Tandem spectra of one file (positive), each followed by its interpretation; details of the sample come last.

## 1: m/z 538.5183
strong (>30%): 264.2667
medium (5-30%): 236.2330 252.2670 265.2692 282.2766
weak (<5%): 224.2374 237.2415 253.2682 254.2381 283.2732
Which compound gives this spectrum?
Level 3: Cer 18:1;O2/16:0 | C34H67NO3 | [M+H]+. Elutes at 743 s.

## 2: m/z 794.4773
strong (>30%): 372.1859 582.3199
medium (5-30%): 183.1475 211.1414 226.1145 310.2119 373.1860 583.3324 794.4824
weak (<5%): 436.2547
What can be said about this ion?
Ion C37H64N9O10+, likely [M+H]+ of C37H63N9O10; structure open. Elutes at 206 s.
Candidates for C37H63N9O10 [M+H]+, with the chance of each: CCC(C)C(NC(=O)C1CCCN1C(=O)C(CC(C)C)NC(=O)C(N)C(C)C)C(=O)N1CCCC1C(=O)NC(CCC(N)=O)C(=O)NC(CCC(N)=O)C(=O)O, p=0.28; CCC(C)C(NC(=O)C(N)C(C)C)C(=O)N1CCCC1C(=O)NC(C(=O)N1CCCC1C(=O)NC(CCC(N)=O)C(=O)NC(CCC(N)=O)C(=O)O)C(C)CC (in silico), p=0.04; other, p=0.68

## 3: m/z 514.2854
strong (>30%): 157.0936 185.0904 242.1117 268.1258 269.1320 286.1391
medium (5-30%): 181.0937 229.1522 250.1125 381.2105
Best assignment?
Ion C23H40N5O8+, likely [M+H]+ of C23H39N5O8; structure open. Elutes at 190 s.
Candidates for C23H39N5O8 [M+H]+, with the chance of each: CCC(C)C(NC(=O)C(NC(=O)C1CCCN1C(=O)C(N)CO)C(C)O)C(=O)N1CCCC1C(=O)O (in silico), p=0.07; CC(C)CC(NC(=O)C(NC(=O)C1CCCN1C(=O)C(N)CO)C(C)O)C(=O)N1CCCC1C(=O)O (in silico), p=0.04; other, p=0.89

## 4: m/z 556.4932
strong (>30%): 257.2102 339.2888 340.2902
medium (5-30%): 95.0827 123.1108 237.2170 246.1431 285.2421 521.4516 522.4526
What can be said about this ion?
Level 3: DG 12:0_18:1 | C33H62O5 | [M+NH4]+. Elutes at 732 s.

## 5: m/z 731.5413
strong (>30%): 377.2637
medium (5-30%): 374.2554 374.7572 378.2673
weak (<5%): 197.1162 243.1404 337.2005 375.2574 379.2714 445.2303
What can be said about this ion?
Ion formula C42H76NaO8+; adduct and structure open. Elutes at 472 s.

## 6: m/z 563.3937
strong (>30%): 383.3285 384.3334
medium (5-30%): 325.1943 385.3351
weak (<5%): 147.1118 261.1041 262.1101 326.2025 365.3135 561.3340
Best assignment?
Ion C33H55O7+, likely [M+H]+ of C33H54O7; structure open. Elutes at 462 s.

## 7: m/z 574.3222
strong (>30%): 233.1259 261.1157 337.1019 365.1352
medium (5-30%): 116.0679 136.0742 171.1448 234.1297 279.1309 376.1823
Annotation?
Ion C29H44N5O7+, likely [M+H]+ of C29H43N5O7; structure open. Likely class: Polypeptides. Elutes at 201 s.
Candidates for C29H43N5O7 [M+H]+, with the chance of each: CC(C)C(N)C(=O)NC(C(=O)N1CCCC1C(=O)NC(Cc1ccc(O)cc1)C(=O)N1CCCC1C(=O)O)C(C)C (in silico), p=0.22; other, p=0.78

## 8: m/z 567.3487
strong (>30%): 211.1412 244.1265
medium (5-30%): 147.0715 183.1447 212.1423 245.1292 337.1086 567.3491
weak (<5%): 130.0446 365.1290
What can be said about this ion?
Ion C27H47N6O7+, likely [M+H]+ of C27H46N6O7; structure open. Elutes at 200 s.
Candidates for C27H46N6O7 [M+H]+, with the chance of each: CCC(C)C(NC(=O)C1CCCN1)C(=O)NC(CC(C)C)C(=O)N1CCCC1C(=O)NC(CCC(N)=O)C(=O)O (in silico), p=0.09; CC(C)CC(N)C(=O)N1CCCC1C(=O)NC(CC(C)C)C(=O)N1CCCC1C(=O)NC(CCC(N)=O)C(=O)O (in silico), p=0.03; other, p=0.88

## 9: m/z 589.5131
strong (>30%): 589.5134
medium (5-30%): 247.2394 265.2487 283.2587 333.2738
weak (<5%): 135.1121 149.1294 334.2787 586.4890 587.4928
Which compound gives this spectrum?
Ion C36H70NaO4+, likely [M+Na]+ of C36H70O4; structure open. Elutes at 780 s.

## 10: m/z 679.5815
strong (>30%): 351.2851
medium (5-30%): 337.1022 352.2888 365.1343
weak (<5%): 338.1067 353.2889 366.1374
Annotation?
Ion formula C40H80NaO6+; adduct and structure open. Elutes at 531 s.

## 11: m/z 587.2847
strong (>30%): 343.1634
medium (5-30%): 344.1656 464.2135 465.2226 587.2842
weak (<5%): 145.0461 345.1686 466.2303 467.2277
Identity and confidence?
Ion C33H39N4O6+, likely [M+H]+ of C33H38N4O6; structure open. Elutes at 264 s.
Candidates for C33H38N4O6 [M+H]+, with the chance of each: C=CC1=C(C)C(Cc2[nH]c(C=C3N=C(CC4NC(=O)C(C)=C4C=C)C(C)=C3CCC(=O)O)c(CCC(=O)O)c2C)NC1=O (in silico), p=0.13; other, p=0.87

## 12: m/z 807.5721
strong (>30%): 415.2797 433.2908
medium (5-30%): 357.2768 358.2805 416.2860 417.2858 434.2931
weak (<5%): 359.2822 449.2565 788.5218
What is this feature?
Ion formula C48H80NaO8+; adduct and structure open. Likely class: Steroids and steroid derivatives. Elutes at 371 s.

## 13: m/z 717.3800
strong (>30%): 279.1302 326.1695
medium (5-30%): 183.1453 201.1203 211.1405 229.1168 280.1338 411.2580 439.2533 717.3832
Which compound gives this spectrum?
Ion C35H53N6O10+, likely [M+H]+ of C35H52N6O10; structure open. Elutes at 214 s.
Candidates for C35H52N6O10 [M+H]+, with the chance of each: CCC(C)C(NC(=O)C1CCCN1C(=O)C(CCC(=O)O)NC(=O)C(N)C(C)C)C(=O)N1CCCC1C(=O)NC(Cc1ccc(O)cc1)C(=O)O, p=0.44; CC(C)CC(NC(=O)C1CCCN1C(=O)C(CCC(=O)O)NC(=O)C(N)C(C)C)C(=O)N1CCCC1C(=O)NC(Cc1ccc(O)cc1)C(=O)O, p=0.12; other, p=0.44

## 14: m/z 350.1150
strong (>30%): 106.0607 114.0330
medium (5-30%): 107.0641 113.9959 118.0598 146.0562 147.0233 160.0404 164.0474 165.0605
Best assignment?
[M+H]+ of C16H19N3O4S. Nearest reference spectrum Ampicillin, CC1(C)SC2C(NC(=O)C(N)c3ccccc3)C(=O)N2C1C(=O)O; the fit is partial, so an isomer is as likely. Elutes at 186 s.

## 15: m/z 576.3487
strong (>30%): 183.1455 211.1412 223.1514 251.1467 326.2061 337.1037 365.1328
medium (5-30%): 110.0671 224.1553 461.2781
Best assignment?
Ion C28H46N7O6+, likely [M+H]+ of C28H45N7O6; structure open. Elutes at 207 s.
Candidates for C28H45N7O6 [M+H]+, with the chance of each: CC(C)CC(NC(=O)C1CCCN1C(=O)C(CC(C)C)NC(=O)C(N)Cc1cnc[nH]1)C(=O)N1CCCC1C(=O)O, p=0.13; CCC(C)C(NC(=O)C1CCCN1C(=O)C(NC(=O)C(N)Cc1cnc[nH]1)C(C)CC)C(=O)N1CCCC1C(=O)O (in silico), p=0.04; CCC(C)C(NC(=O)C(N)Cc1cnc[nH]1)C(=O)N1CCCC1C(=O)NC(CC(C)C)C(=O)N1CCCC1C(=O)O (in silico), p=0.03; other, p=0.80

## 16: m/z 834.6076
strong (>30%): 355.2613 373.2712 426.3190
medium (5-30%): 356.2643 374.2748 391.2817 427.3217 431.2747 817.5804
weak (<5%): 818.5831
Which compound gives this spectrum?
Ion formula C48H84NO10+; adduct and structure open. Elutes at 326 s.

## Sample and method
Organism or sample type: Homo sapiens
Acquired on: maXis
Study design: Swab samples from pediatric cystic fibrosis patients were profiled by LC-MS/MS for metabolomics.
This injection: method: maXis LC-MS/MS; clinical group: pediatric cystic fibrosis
Data set: Pediatric CF samples
Keywords: Cystic fibrosis, pediatric
MassIVE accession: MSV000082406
